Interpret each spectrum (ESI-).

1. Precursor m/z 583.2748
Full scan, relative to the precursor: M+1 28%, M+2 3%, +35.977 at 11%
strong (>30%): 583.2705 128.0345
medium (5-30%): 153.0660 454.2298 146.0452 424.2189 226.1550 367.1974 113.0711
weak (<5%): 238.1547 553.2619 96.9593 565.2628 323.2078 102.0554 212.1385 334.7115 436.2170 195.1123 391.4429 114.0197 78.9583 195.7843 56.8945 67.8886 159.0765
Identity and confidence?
C25H39N6O10-; most likely C25H40N6O10 as [M-H]-. No structure assigned. Likely class: Polypeptides. It comes off at 324 s. Collision energy 35.
Peak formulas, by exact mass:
  102.0554 = C4H8NO2-
  113.0711 = C5H9N2O-
  114.0197 = C4H4NO3-
  128.0345 = C5H6NO3-
  146.0452 = C5H8NO4-
  153.0660 = C7H9N2O2-
  159.0765 = C6H11N2O3-
  195.1123 = C10H15N2O2-
  212.1385 = C10H18N3O2-
  226.1550 = C11H20N3O2-
  238.1547 = C12H20N3O2-
  323.2078 = C16H27N4O3-
  367.1974 = C17H27N4O5-
  553.2619 = C24H37N6O9-
  583.2705 = precursor

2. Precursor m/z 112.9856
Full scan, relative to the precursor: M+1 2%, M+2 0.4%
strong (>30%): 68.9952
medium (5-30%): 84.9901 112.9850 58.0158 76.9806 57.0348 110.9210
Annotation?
Ion formula C2F3O2-; adduct and structure open. It comes off at 325 s. Collision energy 35.
Peak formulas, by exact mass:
  68.9952 = CF3-
  84.9901 = CF3O-
  112.9850 = precursor

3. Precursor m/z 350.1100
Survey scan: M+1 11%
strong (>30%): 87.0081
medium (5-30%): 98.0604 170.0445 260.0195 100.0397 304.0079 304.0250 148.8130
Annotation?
C13H20NO10-; most likely C13H21NO10 as [M-H]-. No structure assigned. It comes off at 326 s. Collision energy 35.
Possible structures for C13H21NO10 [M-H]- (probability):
  N-Acetyl-9-O-acetylneuraminic acid, CC(=O)NC1C(O)CC(O)(C(=O)O)OC1C(O)C(O)COC(C)=O 47%
  7-O-Acetyl-N-acetylneuraminic acid, CC(=O)NC1C(O)CC(O)(C(=O)O)OC1C(OC(C)=O)C(O)CO 10%
  CC(=O)NC(C(O)CC(=O)C(=O)O)C(O)C(O)C(O)COC(C)=O 5%
  CC(=O)NC1C(O)CC(O)(C(=O)O)OC1C(O)C(CO)OC(C)=O 4%
  CC(=O)NC1C(OC(C)=O)CC(O)(C(=O)O)OC1C(O)C(O)CO 3%
  not listed 31%
Peak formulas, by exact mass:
  87.0081 = C3H3O3-
  98.0604 = C5H8NO-
  100.0397 = C4H6NO2-
  170.0445 = C7H8NO4-

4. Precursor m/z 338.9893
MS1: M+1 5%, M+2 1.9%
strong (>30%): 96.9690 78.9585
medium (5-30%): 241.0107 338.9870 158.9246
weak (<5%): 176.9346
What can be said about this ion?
C6H13O12P2-; most likely C6H14O12P2 as [M-H]-. No structure assigned. It comes off at 323 s. Collision energy 35.
Possible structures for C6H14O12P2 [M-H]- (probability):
  Fosfructose, O=P(O)(O)OCC1OC(O)(COP(=O)(O)O)C(O)C1O 30%
  1,6-di-O-phosphono-fructose, O=C(COP(=O)(O)O)C(O)C(O)C(O)COP(=O)(O)O 14%
  Fructose 2,6-bisphosphate, O=P(O)(O)OCC1OC(CO)(OP(=O)(O)O)C(O)C1O 13%
  not listed 43%
Peak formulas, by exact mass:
  78.9585 = O3P-
  96.9690 = H2O4P-
  241.0107 = C6H10O8P-
  338.9870 = precursor

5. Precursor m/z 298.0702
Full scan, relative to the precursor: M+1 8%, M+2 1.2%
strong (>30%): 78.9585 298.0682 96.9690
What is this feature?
Ion formula C9H17NO8P-; adduct and structure open. It comes off at 325 s. Collision energy 35.
Peak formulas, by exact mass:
  78.9585 = O3P-
  96.9690 = H2O4P-
  298.0682 = precursor

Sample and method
Source: Homo sapiens
Mass spectrometer: Thermo Fusion Tribrid Orbitrap
Material: colon biopsy
Treatment: before FMT-AID
Clinical group: ulcerative colitis
Run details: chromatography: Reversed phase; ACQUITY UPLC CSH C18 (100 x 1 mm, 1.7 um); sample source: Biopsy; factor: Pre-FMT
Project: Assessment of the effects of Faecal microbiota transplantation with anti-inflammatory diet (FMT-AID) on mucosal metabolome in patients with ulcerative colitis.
